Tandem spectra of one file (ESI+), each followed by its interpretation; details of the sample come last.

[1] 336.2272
149.0591;2 (C9H9O2+ loss of C9H21N3O)
206.1159;48 (C12H16NO2+ loss of C6H14N2O)
207.1195;5
319.1993;1
336.2270;100 (C18H30N3O3+ precursor)
Which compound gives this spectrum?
C18H30N3O3+; most likely C18H29N3O3 as [M+H]+. No structure assigned. Likely class: Phenols. (p = 0.99). Observed at 85 s.
Candidates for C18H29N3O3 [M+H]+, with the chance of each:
  CC(=O)NCCCCNCCCNC(=O)CCc1ccc(O)cc1 (in silico) 22%
  other 78%

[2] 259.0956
119.0491;3
121.0638;40 (C8H9O+ (*C(C)c1ccc(O)cc1))
137.0595;5 (C8H9O2+ loss of C7H6O2)
149.0589;88 (C9H9O2+ (*C(=O)C(C)c1ccc(O)cc1))
150.0615;9
165.0533;19 (C9H9O3+ (*C(C)C(=O)c1ccc(O)cc1O))
213.0899;7 (C14H13O2+ loss of CH2O2)
241.0844;6 (C15H13O3+ loss of H2O)
259.0957;100 (C15H15O4+ precursor)
What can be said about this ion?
O-Desmethylangolensin, CC(C(=O)c1ccc(O)cc1O)c1ccc(O)cc1; C15H14O4, [M+H]+. No standard was run. (p = 0.96). Observed at 261 s.
Candidates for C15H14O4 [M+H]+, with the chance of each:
  O-Desmethylangolensin, CC(C(=O)c1ccc(O)cc1O)c1ccc(O)cc1 96%
  other 4%

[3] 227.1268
85.0646;48 (C5H9O+ loss of C7H10O3)
131.0847;29 (C10H11+ loss of C2H8O4)
145.1000;11 (C11H13+ loss of CH6O4)
149.0951;60 (C10H13O+ loss of C2H6O3)
163.1105;23 (C11H15O+ loss of CH2O2 + H2O)
167.1051;25 (C10H15O2+ loss of C2H4O2)
180.1015;14
191.1063;51 (C12H15O2+ loss of 2 H2O)
209.1156;99 (C12H17O3+ loss of H2O)
227.1267;100 (C12H19O4+ precursor)
Annotation?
Composition C12H19O4+; not identified further. (p = 1.00). Observed at 126 s.

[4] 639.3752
285.1569;10 (C14H23NO5+•)
301.1538;12 (C17H21N2O3+)
329.1493;9 (C18H21N2O4+)
343.1646;20 (C19H23N2O4+)
344.1722;52 (C19H24N2O4+•)
468.2491;98
469.2514;33
593.3326;100 (C33H45N4O6+ loss of C2H6O)
594.3362;38
639.3747;75 (C35H51N4O7+ precursor)
Which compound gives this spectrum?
C35H51N4O7+; most likely C35H50N4O7 as [M+H]+. No structure assigned. Likely class: Tetrapyrroles and derivatives. (p = 0.92). Observed at 238 s.

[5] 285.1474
107.0487;100 (C7H7O+ loss of C11H14O2)
108.0488;17
133.0650;79 (C9H9O+ loss of C9H12O2)
135.0769;17
147.0791;55 (C10H11O+ loss of C8H10O2)
159.0799;83 (C11H11O+ loss of C7H10O2)
173.0952;30 (C12H13O+ loss of C6H8O2)
267.1367;42 (C18H19O2+ loss of H2O)
268.1389;29
268.2270;16
What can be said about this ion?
Composition C18H21O3+; not identified further. (p = 1.00). Observed at 202 s.

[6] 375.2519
171.1160;13 (C13H15+)
197.1323;15 (C15H17+ loss of C8H18O4)
231.1361;16 (C15H19O2+ loss of C8H16O2)
257.1515;23 (C17H21O2+ loss of C6H14O2)
277.1975;14
321.2196;53 (C23H29O+ loss of 3 H2O)
339.2316;100 (C23H31O2+ loss of 2 H2O)
340.2326;21
357.2414;64 (C23H33O3+ loss of H2O)
375.2512;43 (C23H35O4+ precursor)
Annotation?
Composition C23H35O4+; not identified further. Likely class: Steroids and steroid derivatives. (p = 1.00). Observed at 255 s.
Candidates, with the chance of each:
  CC(CC(=O)O)C1CCC2C3C(=O)CC4CC(O)CCC4(C)C3CC(O)C12C as [M+H-H2O]+ 40%
  CC12CCC(O)CC1CCC1C2CC(O)C2(C)C(C3=CC(=O)OC3)CCC12 as [M+H]+ 7%
  Digitoxigenin, CC12CCC(O)CC1CCC1C2CCC2(C)C(C3=CC(=O)OC3)CCC12O as [M+H]+ 4%
  CC12CCC(O)CC1CC(=O)C1C2CC(O)C2(C)C(CCCC(=O)O)CCC12 as [M+H-H2O]+ 3%
  other 46%

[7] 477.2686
116.0703;32 (C5H10NO2+)
120.0801;47 (C8H10N+)
187.1433;72 (C9H19N2O2+)
215.1394;60
263.1390;100 (C14H19N2O3+)
295.0945;16
355.1134;12
362.2048;49 (C19H28N3O4+ loss of C5H9NO2)
475.2610;16
477.2711;83 (C24H37N4O6+ precursor)
What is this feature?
C24H37N4O6+; most likely C24H36N4O6 as [M+H]+. No structure assigned. (p = 0.95). Observed at 160 s.
Candidates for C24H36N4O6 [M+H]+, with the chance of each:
  CCC(C)C(NC(=O)C(N)C(C)O)C(=O)NC(Cc1ccccc1)C(=O)N1CCCC1C(=O)O (in silico) 11%
  CC(C)CC(NC(=O)C(N)C(C)O)C(=O)NC(Cc1ccccc1)C(=O)N1CCCC1C(=O)O (in silico) 6%
  other 83%

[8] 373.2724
145.0999;13 (C11H13+)
185.1361;9
199.1492;12
213.1605;10
273.1836;11 (C18H25O2+ loss of C6H12O)
353.2476;9
355.2630;100 (C24H35O2+ loss of H2O)
356.2651;33
371.2566;13
373.2733;51 (C24H37O3+ precursor)
Annotation?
Composition C24H37O3+; not identified further. Likely class: Steroids and steroid derivatives. (p = 1.00). Observed at 263 s.

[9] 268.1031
136.0609;100 (C5H6N5+ protonated adenine)
137.0470;4
137.0623;5
268.1035;66 (C10H14N5O4+ precursor)
What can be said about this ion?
Adenosine, Nc1ncnc2c1ncn2C1OC(CO)C(O)C1O; C10H13N5O4, [M+H]+. No standard was run. Likely class: Purine nucleosides. (p = 0.92). Observed at 43 s.
Candidates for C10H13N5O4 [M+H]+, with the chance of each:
  Adenosine, Nc1ncnc2c1ncn2C1OC(CO)C(O)C1O 92%
  other 8%

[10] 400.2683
85.0292;6
119.0862;2
137.0940;4
175.1483;4 (C13H19+)
203.1400;4
221.1539;13 (C14H21O2+ loss of C7H17NO4)
295.1853;2
341.1902;2
398.2735;2
400.2682;100 (C21H38NO6+ precursor)
Identity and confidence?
Lipid: CAR 14:2;O2 (C21H37NO6, [M+H]+). Observed at 251 s.

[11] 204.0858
86.0964;17 (C5H12N+ loss of C3H2O5)
114.0536;11 (C5H8NO2+ loss of C3H6O3)
114.0683;12
140.1052;14
142.0500;13 (C6H8NO3+ loss of C2H6O2)
147.0534;14
158.1177;30
186.0748;96 (C8H12NO4+ loss of H2O)
193.0017;23
204.0858;100 (C8H14NO5+ precursor)
What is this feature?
Composition C8H14NO5+; not identified further. (p = 0.93). Observed at 22 s.

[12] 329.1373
127.1088;13
133.0641;100 (C9H9O+ loss of C10H12O4)
137.0581;21
163.0753;19 (C10H11O2+ loss of C9H10O3)
175.0748;25 (C11H11O2+ loss of C8H10O3)
191.0694;51 (C11H11O3+ loss of C8H10O2)
209.0801;99 (C11H13O4+ loss of C8H8O)
269.1174;28 (C17H17O3+ loss of C2H4O2)
311.1260;56 (C19H19O4+ loss of H2O)
312.1315;22
Best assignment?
Composition C19H21O5+; not identified further. (p = 0.98). Observed at 189 s.

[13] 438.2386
119.0496;4 (C8H7O+)
147.0439;37 (C9H7O2+)
148.0473;4
204.1013;24 (C12H14NO2+)
221.1284;4 (C12H17N2O2+)
274.1895;4 (C16H24N3O+ loss of C9H8O3)
275.1745;7 (C16H23N2O2+ loss of C9H9NO2)
292.2014;27 (C16H26N3O2+ loss of C9H6O2)
293.2052;5
438.2376;100 (C25H32N3O4+ precursor)
Annotation?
Level 3: C25H31N3O4 | [M+H]+ | Dicoumaroyl Spermidine or isomer | O=C(C=Cc1ccc(O)cc1)NCCCCNCCCNC(=O)C=Cc1ccc(O)cc1. (Benzenoids / Benzene and substituted derivatives). Observed at 147 s.

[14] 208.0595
134.0589;4
144.0429;4 (C9H6NO+ loss of CH2O2 + H2O)
162.0539;100 (C9H8NO2+ loss of CH2O2)
163.0571;9
190.0485;30 (C10H8NO3+ loss of H2O)
191.0508;4
208.0596;51 (C10H10NO4+ precursor)
Identity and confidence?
Composition C10H10NO4+; not identified further. (p = 1.00). Observed at 93 s.

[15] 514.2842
126.0191;74
208.0636;96 (C7H14NO4S+)
211.1487;40
252.1909;23
335.2374;92 (C21H35OS+ loss of C5H9NO6)
460.2498;100 (C26H38NO4S+ loss of 3 H2O)
461.2567;47 (C23H41O7S+ loss of C3H3N)
478.2602;57 (C26H40NO5S+ loss of 2 H2O)
496.2719;37 (C26H42NO6S+ loss of H2O)
514.2850;37 (C26H44NO7S+ precursor)
Identity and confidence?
Composition C26H44NO7S+; not identified further. Likely class: Steroids and steroid derivatives. (p = 0.92). Observed at 155 s.
Candidates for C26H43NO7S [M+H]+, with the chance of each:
  7-oxo-taurodeoxycholate, CC(CCC(=O)NCCS(=O)(=O)O)C1CCC2C3C(=O)CC4CC(O)CCC4(C)C3CC(O)C12C 15%
  CC(CCC(=O)NCCS(=O)(=O)O)C1CCC23C4C(CC(O)C12C)C1(C)CCC(O)CC1CC43O 5%
  other 80%

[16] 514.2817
126.0211;38 (C2H8NO3S+)
227.1395;11
335.2352;20 (C24H31O+ loss of C2H13NO6S)
353.2469;37 (C24H33O2+ loss of C2H11NO5S)
478.2599;100 (C26H40NO5S+ loss of 2 H2O)
479.2643;25
480.2632;12
496.2708;33 (C26H42NO6S+ loss of H2O)
497.2707;16
514.2830;27 (C26H44NO7S+ precursor)
Best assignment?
C26H44NO7S+; most likely C26H43NO7S as [M+H]+. No structure assigned. (p = 0.80). Observed at 225 s.
Candidates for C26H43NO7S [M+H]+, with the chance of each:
  CC(CCC(=O)NCCS(=O)(=O)O)C1CCC2C3C(=O)C(O)C4CC(O)CCC4(C)C3CCC12C (in silico) 11%
  7-oxo-taurodeoxycholate, CC(CCC(=O)NCCS(=O)(=O)O)C1CCC2C3C(=O)CC4CC(O)CCC4(C)C3CC(O)C12C 9%
  other 80%

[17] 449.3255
177.0525;15
211.1471;26 (C16H19+)
253.1959;34
270.1964;27 (C19H26O+•)
271.2035;34 (C19H27O+ loss of C8H18O4)
395.2939;100 (C27H39O2+ loss of 3 H2O)
396.2985;19
413.3025;93 (C27H41O3+ loss of 2 H2O)
414.3118;25 (C27H42O3+•)
431.3149;18 (C27H43O4+ loss of H2O)
Identity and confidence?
Composition C27H45O5+; not identified further. Likely class: Steroids and steroid derivatives. (p = 0.99). Observed at 248 s.
Candidates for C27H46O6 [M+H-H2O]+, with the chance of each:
  CC(CCCC(C)C1C(O)CC2C3C(O)CC4CC(O)CCC4(C)C3CC(O)C21C)C(=O)O 10%
  other 90%

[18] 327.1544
164.0680;72
166.0498;31 (C8H8NO3+ loss of C7H15NO3)
182.0795;70 (C9H12NO3+ loss of C6H11NO3)
222.1102;37
250.1068;72 (C13H16NO4+ loss of C2H7NO2)
264.1222;30 (C14H18NO4+ loss of CH5NO2)
267.1333;72 (C13H19N2O4+ loss of C2H4O2)
274.1072;40 (C15H16NO4+ loss of 2 H2O + NH3)
292.1166;100 (C15H18NO5+ loss of H2O + NH3)
327.1503;38 (C15H23N2O6+ precursor)
What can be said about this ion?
Composition C15H23N2O6+; not identified further. (p = 0.99). Observed at 140 s.

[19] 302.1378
119.0489;5 (C8H7O+ loss of C9H13NO3)
121.0631;21
122.0691;7
137.0598;100 (C8H9O2+ loss of C9H11NO2)
138.0617;11
149.0567;8
154.0847;33 (C8H12NO2+ loss of C9H8O2)
255.1016;6 (C16H15O3+ loss of CH5NO)
283.1177;5
302.1370;95 (C17H20NO4+ precursor)
What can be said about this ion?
C17H20NO4+; most likely C17H19NO4 as [M+H]+. No structure assigned. Likely class: Phenols. (p = 0.94). Observed at 156 s.
Candidates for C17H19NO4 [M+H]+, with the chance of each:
  COc1ccc(CC(=O)NCCc2ccc(O)c(O)c2)cc1 27%
  O=C(CCc1ccc(O)cc1)NCCc1ccc(O)c(O)c1 (in silico) 8%
  COc1cccc(CC(=O)NCCc2ccc(O)c(O)c2)c1 6%
  Cc1cccc(OCC(=O)NCCc2ccc(O)c(O)c2)c1 5%
  other 54%

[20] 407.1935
86.0960;8 (C5H12N+)
107.0856;5 (C8H11+)
116.0715;8
123.0432;8 (C7H7O2+)
167.0674;7 (C7H12NaO3+)
167.0843;6 (C13H11+)
174.1347;5
225.0758;6 (C12H12NNaO2+•)
391.1756;6 (C22H26NNaO4+•)
407.1945;100 (C22H28N2NaO4+ precursor)
Which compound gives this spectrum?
C22H28N2NaO4+; most likely C22H28N2O4 as [M+Na]+. No structure assigned. This ion alone may not settle the call. (p = 0.92). Observed at 190 s.

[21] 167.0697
107.0493;7 (C7H7O+ loss of C2H4O2)
121.0642;100 (C8H9O+ loss of CH2O2)
122.0678;16
125.9843;3
143.0372;3
146.0518;4
148.0284;4
149.0589;96 (C9H9O2+ loss of H2O)
150.0619;10
167.0696;4 (C9H11O3+ precursor)
Best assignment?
C9H11O3+; most likely C9H10O3 as [M+H]+. No structure assigned. (p = 0.98). Observed at 131 s.
Candidates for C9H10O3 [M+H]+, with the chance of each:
  3-(3-Hydroxyphenyl)propionic acid, O=C(O)CCc1cccc(O)c1 37%
  3-(2-hydroxyphenyl)propanoate, O=C(O)CCc1ccccc1O 18%
  3-Methoxyphenylacetic acid, COc1cccc(CC(=O)O)c1 9%
  COc1cccc(O)c1C(C)=O 4%
  3-phenyllactic acid, O=C(O)C(O)Cc1ccccc1 3%
  other 29%

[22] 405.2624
159.1161;23
305.2256;32 (C23H29+ loss of CH8O5)
323.2363;52 (C23H31O+ loss of CH6O4)
351.2303;76 (C24H31O2+ loss of 3 H2O)
353.2470;38
369.2419;81 (C24H33O3+ loss of 2 H2O)
371.2556;46
387.2528;100 (C24H35O4+ loss of H2O)
388.2538;24
389.2642;46
Best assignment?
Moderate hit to 3a-7,12-diketo-cholanic-acid, CC(CCC(=O)O)C1CCC2C3C(=O)CC4CC(O)CCC4(C)C3CC(=O)C12C; C24H36O5 as [M+H]+. The formula is firmer than the structure. Observed at 266 s.

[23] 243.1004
105.0680;3
107.0490;46 (C7H7O+ hydroxybenzyl)
121.0648;4 (C8H9O+ loss of C7H6O2)
123.0439;99 (C7H7O2+ loss of C8H8O)
124.0471;11
133.0645;76 (C9H9O+ loss of C6H6O2)
134.0683;7
149.0566;7
243.1011;100 (C15H15O3+ precursor)
Identity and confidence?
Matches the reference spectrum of Equol. Formula C15H14O3, ion [M+H]+, structure Oc1ccc2c(c1)OCC(c1ccc(O)cc1)C2. Stereochemistry is not determined. Class: Phenylpropanoids and polyketides / Isoflavonoids. Observed at 236 s.

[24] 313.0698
149.0626;2
180.0042;53
181.0080;3
195.0272;2 (C9H7O5+ loss of C8H6O)
198.0143;12 (C8H6O6+•)
277.2105;2
280.0353;5
281.0446;5 (C16H9O5+ loss of CH4O)
298.0454;10 (C16H10O6+•)
313.0697;100 (C17H13O6+ precursor)
Annotation?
C17H13O6+; most likely C17H12O6 as [M+H]+. No structure assigned. (p = 0.96). Observed at 269 s.
Candidates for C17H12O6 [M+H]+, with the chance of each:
  Betavulgarin, COc1c2c(cc3occ(-c4ccccc4O)c(=O)c13)OCO2 49%
  other 51%

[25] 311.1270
133.0659;16
163.0752;12 (C10H11O2+ loss of C9H8O2)
191.0699;100 (C11H11O3+ loss of C8H8O)
192.0710;10
209.0813;12
269.1172;13 (C17H17O3+ loss of C2H2O)
293.2100;7
309.1309;6
309.2034;5
311.1270;46 (C19H19O4+ precursor)
Which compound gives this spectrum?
Composition C19H19O4+; not identified further. This ion alone may not settle the call. (p = 0.96). Observed at 188 s.

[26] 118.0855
83.0487;2 (C5H7O+ loss of H2O + NH3)
100.0751;16 (C5H10NO+ loss of H2O)
101.0592;34 (C5H9O2+ loss of NH3)
102.0626;1
118.0856;100 (C5H12NO2+ precursor)
What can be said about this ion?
Composition C5H12NO2+; not identified further. (p = 1.00). Observed at 18 s.

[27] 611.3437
285.1601;13 (C17H21N2O2+)
301.1534;13 (C17H21N2O3+)
343.1659;30 (C22H21N3O+•)
344.1725;46 (C19H24N2O4+•)
468.2479;85 (C26H34N3O5+ loss of C7H13NO2)
469.2502;30
593.3336;64 (C33H45N4O6+ loss of H2O)
594.3387;21
608.4583;9
611.3437;100 (C33H47N4O7+ precursor)
Best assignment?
C33H47N4O7+; most likely C33H46N4O7 as [M+H]+. No structure assigned. (p = 0.96). Observed at 208 s.
Candidates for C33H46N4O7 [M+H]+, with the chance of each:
  CCC1C(C=C2NC(Cc3[nH]c(CC4NC(=O)C(C(C)O)=C4C)c(C)c3CCC(=O)O)=C(CCC(=O)O)C2C)NC(=O)C1C 6%
  CC=C1C(O)NC(Cc2[nH]c(C=c3[nH]c(=C(O)C4NC(=O)C(C)C4CC)c(C)c3CCC(=O)O)c(CCC(=O)O)c2C)C1C 6%
  other 88%

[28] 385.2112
107.0494;3 (C7H7O+)
121.0641;3 (C8H9O+)
149.0594;8 (C9H9O2+)
219.1462;2
220.1327;41 (C13H18NO2+ loss of C9H11NO2)
221.1335;6
237.1589;33 (C13H21N2O2+ loss of C9H8O2)
238.1641;3
383.2042;2
385.2115;100 (C22H29N2O4+ precursor)
Annotation?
Composition C22H29N2O4+; not identified further. (p = 0.99). Observed at 177 s.

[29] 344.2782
83.0850;11 (C6H11+)
91.0566;15
117.0679;11
136.1120;12 (C9H14N+)
181.1530;10
217.1940;10 (C16H25+ loss of C3H13NO4)
290.2513;12
308.2570;100 (C19H34NO2+ loss of 2 H2O)
309.2612;16
326.2683;64 (C19H36NO3+ loss of H2O)
What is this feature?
Composition C19H38NO4+; not identified further. (p = 0.99). Observed at 225 s.

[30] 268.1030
119.0349;4
136.0607;100 (C5H6N5+ protonated adenine)
137.0459;4
137.0638;9
268.1019;41 (C10H14N5O4+ precursor)
Annotation?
Adenosine, Nc1ncnc2c1ncn2C1OC(CO)C(O)C1O; C10H13N5O4, [M+H]+. No standard was run. (p = 0.91). Observed at 17 s.
Candidates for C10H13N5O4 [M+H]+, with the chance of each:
  Adenosine, Nc1ncnc2c1ncn2C1OC(CO)C(O)C1O 91%
  other 9%

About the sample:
Organism: Mus musculus
Mass spectrometer: maXis
Study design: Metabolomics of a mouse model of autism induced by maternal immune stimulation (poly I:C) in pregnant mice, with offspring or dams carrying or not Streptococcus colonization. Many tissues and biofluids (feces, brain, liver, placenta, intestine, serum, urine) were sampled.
Material: feces
Treatment: saline, Streptococcus
Study: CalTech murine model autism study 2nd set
